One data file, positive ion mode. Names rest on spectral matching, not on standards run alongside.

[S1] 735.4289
203.0671 2 (C10H12NaO3+)
219.0999 4 (C11H16NaO3+)
263.0892 12 (C12H16NaO5+)
279.1211 4 (C13H20NaO5+)
323.1104 28 (C14H20NaO7+)
351.1063 2
375.2873 6 (C22H40NaO3+)
383.1316 22 (C16H24NaO9+)
411.1268 2 (C17H24NaO10+)
495.3418 3
511.3763 6
555.3663 10 (C32H52NaO6+)
571.3979 7
597.3771 1
615.3871 23
631.4187 4
675.4084 42 (C36H60NaO10+ (C2H4O2 lost))
735.4293 100 (C38H64NaO12+ precursor)
ID: C38H64NaO12+; most likely C38H64O12 as [M+Na]+. No structure assigned. RT = 7.6 min

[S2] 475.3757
95.0861 8 (C7H11+)
121.1015 28 (C9H13+)
123.1171 9 (C9H15+)
135.1169 7 (C10H15+)
147.1170 7 (C11H15+)
161.1327 7 (C12H17+)
171.0141 7
187.1483 12 (C14H19+)
189.1640 22 (C14H21+)
191.1795 7 (C14H23+)
207.1745 24 (C14H23O+)
231.1745 30 (C16H23O+)
249.1850 9 (C16H25O2+)
283.2422 75 (C21H31+)
301.2526 19 (C21H33O+)
421.3467 13 (C30H45O+ (3 H2O lost))
439.3574 16 (C30H47O2+ (2 H2O lost))
457.3679 100 (C30H49O3+ (H2O lost))
ID: Ion formula C30H51O4+; adduct and structure open. RT = 7.9 min

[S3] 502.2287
90.0555 15 (C3H8NO2+)
109.0287 7 (C6H5O2+)
116.0345 9 (C4H6NO3+)
127.0391 7 (C6H7O3+)
184.0969 23 (C9H14NO3+)
198.0756 5 (C9H12NO4+)
199.0605 7 (C9H11O5+)
202.1075 100 (C9H16NO4+)
211.0972 11 (C11H15O4+)
217.0715 8 (C9H13O6+)
220.1179 28 (C9H18NO5+)
230.1021 11 (C10H16NO5+)
234.0972 10 (C9H16NO6+)
262.1285 22 (C11H20NO6+)
310.1292 8 (C15H20NO6+)
328.1391 57 (C15H22NO7+)
346.1491 12 (C15H24NO8+)
364.1599 21 (C15H26NO9+)
ID: C23H36NO11+; most likely C23H35NO11 as [M+H]+. No structure assigned. RT = 4.2 min

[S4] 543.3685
95.0860 24 (C7H11+)
109.1015 22 (C8H13+)
121.1014 65 (C9H13+)
123.1171 15 (C9H15+)
127.0756 27 (C7H11O2+)
135.1169 18 (C10H15+)
143.1067 15 (C8H15O2+)
147.1169 16 (C11H15+)
159.1169 18 (C12H15+)
173.1326 15 (C13H17+)
187.1481 30 (C14H19+)
189.1639 43 (C14H21+)
191.1796 36 (C14H23+)
231.1745 41 (C16H23O+)
283.2420 100 (C21H31+)
421.3468 36 (C30H45O+)
439.3575 42 (C30H47O2+)
543.3675 21 (C33H51O6+ precursor)
ID: Ion formula C33H51O6+; adduct and structure open. This ion alone may not settle the call. RT = 6.4 min

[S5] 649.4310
95.0860 4 (C7H11+)
97.0289 17 (C5H5O2+)
115.0393 12 (C5H7O3+)
121.1014 12 (C9H13+)
157.0497 100 (C7H9O4+)
175.0603 66 (C7H11O5+)
187.1481 5 (C14H19+)
189.1641 8 (C14H21+)
191.1792 5 (C14H23+)
207.1740 4
231.1744 15 (C16H23O+)
249.1843 4
283.2421 27 (C21H31+)
301.2538 4
421.3474 11 (C30H45O+)
439.3575 27 (C30H47O2+)
457.3680 31 (C30H49O3+)
631.4216 7 (C37H59O8+ (H2O lost))
ID: C37H61O9+; most likely C37H60O9 as [M+H]+. No structure assigned. RT = 7.9 min

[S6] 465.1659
139.0391 35 (C7H7O3+)
151.0392 5 (C8H7O3+)
153.0547 7 (C8H9O3+)
163.0391 5 (C9H7O3+)
165.0548 6 (C9H9O3+)
266.0814 13 (C16H12NO3+)
268.0969 19 (C16H14NO3+)
280.0969 30 (C17H14NO3+)
282.1128 4 (C17H16NO3+)
292.0970 16 (C18H14NO3+)
298.1075 18 (C17H16NO4+)
310.1074 100 (C18H16NO4+)
322.1072 4
327.1341 54 (C18H19N2O4+)
420.1443 24 (C24H22NO6+ (CH3NO lost))
430.1288 24 (C25H20NO6+ (H2O + NH3 lost))
448.1394 68 (C25H22NO7+ (NH3 lost))
465.1657 12 (C25H25N2O7+ precursor)
ID: C25H25N2O7+; most likely C25H24N2O7 as [M+H]+. No structure assigned. RT = 3.2 min

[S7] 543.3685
95.0861 25 (C7H11+)
109.1016 21 (C8H13+)
121.1015 61 (C9H13+)
123.1172 15 (C9H15+)
127.0757 27 (C7H11O2+)
133.1014 16 (C10H13+)
143.1067 15 (C8H15O2+)
147.1170 17 (C11H15+)
159.1168 17 (C12H15+)
173.1327 16 (C13H17+)
187.1483 33 (C14H19+)
189.1639 45 (C14H21+)
191.1796 36 (C14H23+)
231.1746 41 (C16H23O+)
283.2422 100 (C21H31+)
421.3467 37 (C30H45O+)
439.3576 44 (C30H47O2+)
543.3690 18 (C33H51O6+ precursor)
ID: Ion formula C33H51O6+; adduct and structure open. This ion alone may not settle the call. RT = 6.8 min

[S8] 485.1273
317.0848 37 (C11H18NaO9+)
453.1008 100 (C18H22NaO12+ (CH4O lost))
485.1276 88 (C19H26NaO13+ precursor)
ID: C19H26NaO13+; most likely C19H26O13 as [M+Na]+. No structure assigned. RT = 4.0 min

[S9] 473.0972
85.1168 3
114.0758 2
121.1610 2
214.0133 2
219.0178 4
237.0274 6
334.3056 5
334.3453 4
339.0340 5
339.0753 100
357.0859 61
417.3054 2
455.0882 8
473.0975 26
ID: Not annotated. RT = 2.2 min

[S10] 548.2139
70.0659 100 (C4H8N+)
123.0444 3
165.0547 4 (C9H9O3+)
175.0753 2
177.0548 42 (C10H9O3+)
234.1125 33 (C13H16NO3+)
329.1020 30 (C18H17O6+)
386.1594 3
491.1503 3
548.2134 88 (C27H34NO11+ precursor)
ID: C27H34NO11+; most likely C27H33NO11 as [M+H]+. No structure assigned. Class: Flavonoids. RT = 1.9 min

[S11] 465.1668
139.0390 42 (C7H7O3+)
146.0601 7 (C9H8NO+)
151.0390 9 (C8H7O3+)
153.0546 9 (C8H9O3+)
163.0390 7 (C9H7O3+)
165.0547 7 (C9H9O3+)
266.0811 15 (C16H12NO3+)
268.0968 23 (C16H14NO3+)
280.0967 35 (C17H14NO3+)
282.1124 7 (C17H16NO3+)
292.0967 17 (C18H14NO3+)
298.1073 26 (C17H16NO4+)
310.1072 100 (C18H16NO4+)
327.1339 57 (C18H19N2O4+)
420.1441 26 (C24H22NO6+ (CH3NO lost))
430.1286 30 (C25H20NO6+ (H2O + NH3 lost))
448.1391 71 (C25H22NO7+ (NH3 lost))
465.1654 15 (C25H25N2O7+ precursor)
ID: C25H25N2O7+; most likely C25H24N2O7 as [M+H]+. No structure assigned. RT = 1.9 min

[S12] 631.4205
97.0289 20 (C5H5O2+)
115.0393 12 (C5H7O3+)
121.1015 10 (C9H13+)
125.0962 3
127.0755 5 (C7H11O2+)
143.1067 10 (C8H15O2+)
147.1168 3
157.0497 100 (C7H9O4+)
175.0602 53 (C7H11O5+)
187.1482 4 (C14H19+)
189.1638 8 (C14H21+)
191.1796 6 (C14H23+)
231.1743 9 (C16H23O+)
249.1854 6 (C16H25O2+)
283.2420 13 (C21H31+)
421.3464 5 (C30H45O+)
439.3575 9 (C30H47O2+)
631.4193 4 (C37H59O8+ precursor)
ID: Ion formula C37H59O8+; adduct and structure open. Class: Prenol lipids. RT = 7.9 min

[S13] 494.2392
85.0291 3
107.0496 32 (C7H7O+)
133.0650 18 (C9H9O+)
135.1170 8
137.0598 5
149.0598 5 (C9H9O2+)
165.0912 2 (C10H13O2+)
177.0913 6 (C11H13O2+)
191.1066 7 (C12H15O2+)
253.1224 3
279.1380 7
297.1487 100 (C19H21O3+)
315.1594 4 (C19H23O4+)
317.0658 3
318.0697 8
ID: [M+NH4]+, C25H32O9, O=C(CCc1ccc(O)cc1)CC(CCc1ccc(O)cc1)OC1OC(CO)C(O)C(O)C1O, 1,7-bis(4-hydroxyphenyl)-5-[(2R,3R,4S,5S,6R)-3,4,5-trihydroxy-6-(hydroxymethyl)oxan-2-yl]oxyheptan-3-one [level 2] No standard was run, so an isomer is possible. (Phenylpropanoids and polyketides / Diarylheptanoids). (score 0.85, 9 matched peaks). RT = 5.0 min

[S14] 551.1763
73.0291 11 (C3H5O2+)
85.0291 5 (C4H5O2+)
97.0290 3
115.0393 4
133.0498 3
145.0500 3
153.0183 3
195.0286 3
249.0394 3
257.0810 100 (C15H13O4+)
269.0814 6 (C16H13O4+)
299.0916 7 (C17H15O5+)
323.0919 12 (C19H15O5+)
335.0916 6
353.1020 11 (C20H17O6+)
371.1127 3
389.1233 2
551.1739 25 (C26H31O13+ precursor)
ID: C26H31O13+; most likely C26H30O13 as [M+H]+. No structure assigned. Class: Flavonoids. RT = 5.3 min.
Possible structures for C26H30O13 [M+H]+ (probability): 13% O=C1CC(c2ccccc2)Oc2cc(OC3OC(COC4OCC(O)C(O)C4O)C(O)C(O)C3O)cc(O)c21 (in silico); 6% O=C1CC(c2ccccc2)Oc2cc(OC3OC(CO)C(O)C(O)C3OC3OCC(O)C(O)C3O)cc(O)c21; 81% other

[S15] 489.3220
95.0861 18 (C7H11+)
109.1016 23 (C8H13+)
147.8973 6
155.1077 6 (C9H15O2+)
165.0912 100 (C10H13O2+)
165.1202 5
189.0911 6 (C12H13O2+)
191.1064 5 (C12H15O2+)
203.1074 39 (C13H15O2+)
205.1229 7 (C13H17O2+)
229.1228 44 (C15H17O2+)
243.1379 11 (C16H19O2+)
282.9955 6
315.1967 15 (C20H27O3+)
425.3054 10 (C28H41O3+ (CH2O2 + H2O lost))
443.3178 20 (C28H43O4+ (CH2O2 lost))
471.3144 10
489.3162 8 (C29H45O6+ precursor)
ID: Ion formula C29H45O6+; adduct and structure open. RT = 5.6 min

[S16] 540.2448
107.0496 19 (C7H7O+)
133.0284 3
137.0597 2
159.0806 4
165.0548 10 (C9H9O3+)
166.0629 3
271.0957 2
293.1191 2
307.1330 3
311.1279 4
325.1436 57
343.1541 100 (C20H23O5+)
367.1537 2
378.2336 6
409.1655 2
ID: C26H38NO11+; most likely C26H34O11 as [M+NH4]+. No structure assigned. RT = 5.3 min

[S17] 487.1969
69.0342 70 (C4H5O+)
85.0291 26 (C4H5O2+)
133.0288 24 (C8H5O2+)
165.0551 41 (C9H9O3+)
177.0550 34 (C10H9O3+)
325.1438 92 (C20H21O4+)
335.1274 32 (C21H19O4+)
337.1433 54 (C21H21O4+)
349.1441 31 (C22H21O4+)
351.1610 38 (C22H23O4+)
353.1384 100 (C21H21O5+)
361.1432 28 (C23H21O4+)
367.1540 39 (C22H23O5+)
379.1535 52 (C23H23O5+)
391.1545 57 (C24H23O5+ (C2H8O4 lost))
409.1649 29 (C24H25O6+ (C2H6O3 lost))
433.1652 35 (C26H25O6+ (3 H2O lost))
451.1741 29 (C26H27O7+ (2 H2O lost))
ID: Tentative composition C26H31O9+. RT = 5.5 min

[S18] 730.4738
93.0705 6 (C7H9+)
121.0651 20 (C8H9O+)
135.0806 16 (C9H11O+)
137.0598 10 (C8H9O2+)
147.0441 8 (C9H7O2+)
163.0754 16 (C10H11O2+)
165.0548 100 (C9H9O3+)
181.0860 48 (C10H13O3+)
183.0654 29 (C9H11O4+)
241.1070 19 (C12H17O5+)
243.0867 6 (C11H15O6+)
275.2734 6 (C20H35+)
293.2838 12 (C20H37O+)
317.2841 7 (C22H37O+)
455.3521 73
473.3627 66 (C30H49O4+)
515.3734 28
533.3840 8 (C32H53O6+)
ID: C38H68NO12+; most likely C38H64O12 as [M+NH4]+. No structure assigned. RT = 7.7 min

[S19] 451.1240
107.0496 100 (C7H7O+)
177.0184 24 (C9H5O4+)
195.0289 66 (C9H7O5+)
219.0287 34 (C11H7O5+)
231.0290 35 (C12H7O5+)
233.0443 21
261.0389 16 (C13H9O6+)
267.0657 31 (C16H11O4+)
285.0757 88 (C16H13O5+)
295.0606 16
301.0710 94 (C16H13O6+)
309.0759 50 (C18H13O5+)
313.0712 68 (C17H13O6+)
331.0811 49
351.0859 24 (C20H15O6+)
355.0816 50 (C19H15O7+ (C2H8O4 lost))
367.0814 53 (C20H15O7+ (CH8O4 lost))
397.0907 21 (C21H17O8+ (3 H2O lost))
ID: [M+H]+ of C21H22O11; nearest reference O=C1c2c(cc(O)c(C3OC(CO)C(O)C(O)C3O)c2O)OC(c2ccc(O)cc2)C1O, or a close isomer. Compound class: Phenylpropanoids and polyketides > Flavonoids. RT = 3.5 min

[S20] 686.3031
71.0499 4
85.0291 12 (C4H5O2+)
129.0549 9 (C6H9O3+)
137.0598 10 (C8H9O2+)
151.0755 19 (C9H11O2+)
163.0753 11 (C10H11O2+)
175.0755 4
177.0916 13 (C11H13O2+)
189.0910 7 (C12H13O2+)
219.1016 4
221.1170 5 (C13H17O3+)
285.1123 4 (C17H17O4+)
287.1278 25 (C17H19O4+)
313.1434 25 (C19H21O4+)
331.1542 100 (C19H23O5+)
343.1542 11 (C20H23O5+)
367.1537 6 (C22H23O5+)
385.1665 5 (C22H25O6+)
ID: C32H48NO15+; most likely C32H44O15 as [M+NH4]+. No structure assigned. Class: 2-arylbenzofuran flavonoids. RT = 4.3 min.
Possible structures for C32H44O15 [M+NH4]+ (probability): 11% COc1cc(C2Oc3c(OC)cc(CCCO)cc3C2COC2OC(COC3OC(C)C(O)C(O)C3O)C(O)C(O)C2O)ccc1O; 5% COc1cc(C2Oc3c(OC)cc(CCCOC4OC(CO)C(O)C(O)C4O)cc3C2COC2OC(C)C(O)C(O)C2O)ccc1O; 5% COc1cc(C2Oc3c(OC)cc(CCCO)cc3C2COC2OC(CO)C(O)C(O)C2O)ccc1OC1OC(C)C(O)C(O)C1O (in silico); 79% other

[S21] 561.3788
95.0860 14 (C7H11+)
109.1016 13 (C8H13+)
121.1014 39 (C9H13+)
123.1171 11 (C9H15+)
135.1168 10 (C10H15+)
137.1324 8 (C10H17+)
147.1168 12 (C11H15+)
161.1323 8 (C12H17+)
173.1325 9 (C13H17+)
187.1482 19 (C14H19+)
189.1639 29 (C14H21+)
191.1796 16 (C14H23+)
231.1746 31 (C16H23O+)
283.2421 100 (C21H31+)
301.2166 9 (C20H29O2+)
421.3465 36 (C30H45O+)
439.3571 74 (C30H47O2+)
543.3683 38 (C33H51O6+ (H2O lost))
ID: Ion formula C33H53O7+; adduct and structure open. RT = 6.5 min

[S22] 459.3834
95.0860 27 (C7H11+)
109.1016 40 (C8H13+)
125.0963 35 (C8H13O+)
127.1120 53 (C8H15O+)
135.1169 29 (C10H15+)
143.1068 100 (C8H15O2+)
147.1170 30 (C11H15+)
159.1171 29 (C12H15+)
187.1482 40 (C14H19+)
189.1639 47 (C14H21+)
191.1795 49 (C14H23+)
207.1745 68 (C14H23O+)
215.1796 38 (C16H23+)
217.1951 22 (C16H25+)
233.1901 36 (C16H25O+)
423.3623 90 (C30H47O+ (2 H2O lost))
441.3730 49 (C30H49O2+ (H2O lost))
459.3838 87 (C30H51O3+ precursor)
ID: Ion formula C30H51O3+; adduct and structure open. Class: Prenol lipids. RT = 7.6 min

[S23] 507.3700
81.0342 14 (C5H5O+)
81.0706 12 (C6H9+)
91.0548 16 (C7H7+)
93.0709 6 (C7H9+)
95.0495 11 (C6H7O+)
95.0857 9 (C7H11+)
109.1016 13 (C8H13+)
111.1174 7 (C8H15+)
135.0808 6 (C9H11O+)
137.0605 15 (C8H9O2+)
139.0389 14 (C7H7O3+)
141.0550 12 (C7H9O3+)
147.0436 15 (C9H7O2+)
165.0547 100 (C9H9O3+)
263.8194 7
429.3368 27 (C28H45O3+ (C2H6O3 lost))
447.3472 29 (C28H47O4+ (C2H4O2 lost))
485.5626 6
ID: Ion formula C30H51O6+; adduct and structure open. RT = 7.4 min

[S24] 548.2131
70.0659 100 (C4H8N+)
123.0443 3
165.0548 5 (C9H9O3+)
177.0548 54 (C10H9O3+)
234.1127 35 (C13H16NO3+)
284.0144 2
329.1024 30 (C18H17O6+)
336.7506 2
386.1597 3
548.2136 87 (C27H34NO11+ precursor)
ID: C27H34NO11+; most likely C27H33NO11 as [M+H]+. No structure assigned. Class: Flavonoids. RT = 3.3 min

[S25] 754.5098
97.0289 14 (C5H5O2+)
115.0394 9 (C5H7O3+)
121.1016 8 (C9H13+)
125.0964 7 (C8H13O+)
143.1069 34 (C8H15O2+)
157.0497 100 (C7H9O4+)
175.0603 96 (C7H11O5+)
187.1483 4 (C14H19+)
189.1641 8 (C14H21+)
191.1796 5 (C14H23+)
231.1745 10 (C16H23O+)
249.1851 5 (C16H25O2+)
283.2421 21 (C21H31+)
421.3470 13
439.3575 38 (C30H47O2+)
457.3677 37 (C30H49O3+)
475.3782 5 (C30H51O4+)
631.4210 21
ID: C41H72NO11+; most likely C41H68O11 as [M+NH4]+. No structure assigned. RT = 7.9 min

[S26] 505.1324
137.0593 1 (C8H9O2+)
177.0167 1 (C7H6NaO4+)
190.0251 1
192.0395 11 (C8H9NaO4+•)
193.0475 5 (C8H10NaO4+)
205.0474 9 (C9H10NaO4+)
249.0747 1
283.0636 2 (C7H16NaO10+)
293.0987 2 (C13H18NaO6+)
307.1160 1 (C14H20NaO6+)
335.0748 6
430.1592 2
474.1132 5 (C21H23NaO11+•)
475.1199 2 (C21H24NaO11+ (CH2O lost))
475.1877 1
505.1319 100 (C22H26NaO12+ precursor)
ID: C22H26NaO12+; most likely C22H26O12 as [M+Na]+. No structure assigned. RT = 4.4 min

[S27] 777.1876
151.0391 100 (C8H7O3+)
295.0814 2
303.0501 75 (C15H11O7+)
313.0919 20 (C14H17O8+)
ID: Ion formula C35H37O20+; adduct and structure open. RT = 4.2 min

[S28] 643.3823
59.0222 4
82.0957 4
82.9385 5
82.9432 4
135.1304 5
169.8260 6
215.8422 5
334.4023 5
422.2666 5
479.2889 7
479.3512 46
539.3711 67
539.8835 5
549.8315 5
550.5222 6
583.3588 10 (C33H52NaO7+ (C2H4O2 lost))
599.3932 46 (C34H56NaO7+ (CO2 lost))
643.3820 100 (C35H56NaO9+ precursor)
ID: C35H56NaO9+; most likely C35H56O9 as [M+Na]+. No structure assigned. RT = 6.3 min.
Possible structures for C35H56O9 [M+Na]+ (probability): 24% CC(=O)OC1CC2C3(C)CCC(OC(=O)CC(=O)O)C(C)(C)C3CCC2(C)C2(C)CCC(O)(C3(C)CCC(C(C)(C)O)O3)C12; 76% other

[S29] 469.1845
69.0342 66 (C4H5O+)
177.0550 27 (C10H9O3+)
214.0621 16 (C13H10O3+•)
313.1435 17 (C19H21O4+)
333.0793 49
337.1429 46 (C21H21O4+)
349.1433 18 (C22H21O4+)
351.1598 31 (C22H23O4+)
353.1395 53 (C21H21O5+)
363.1592 27 (C23H23O4+)
365.1378 18 (C22H21O5+)
379.1539 39 (C23H23O5+ (C3H6O3 lost))
381.1699 19 (C23H25O5+ (C3H4O3 lost))
391.1537 82 (C24H23O5+ (C2H6O3 lost))
405.1695 34 (C25H25O5+ (CH2O2 + H2O lost))
409.1649 100 (C24H25O6+ (C2H4O2 lost))
433.1654 32 (C26H25O6+ (2 H2O lost))
451.1750 44 (C26H27O7+ (H2O lost))
ID: Ion formula C26H29O8+; adduct and structure open. RT = 5.3 min

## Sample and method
Source: Betula populifolia
MS platform: Orbitrap Fusion
Sample: setting: botanical garden, adult live plants; material: flower
Title: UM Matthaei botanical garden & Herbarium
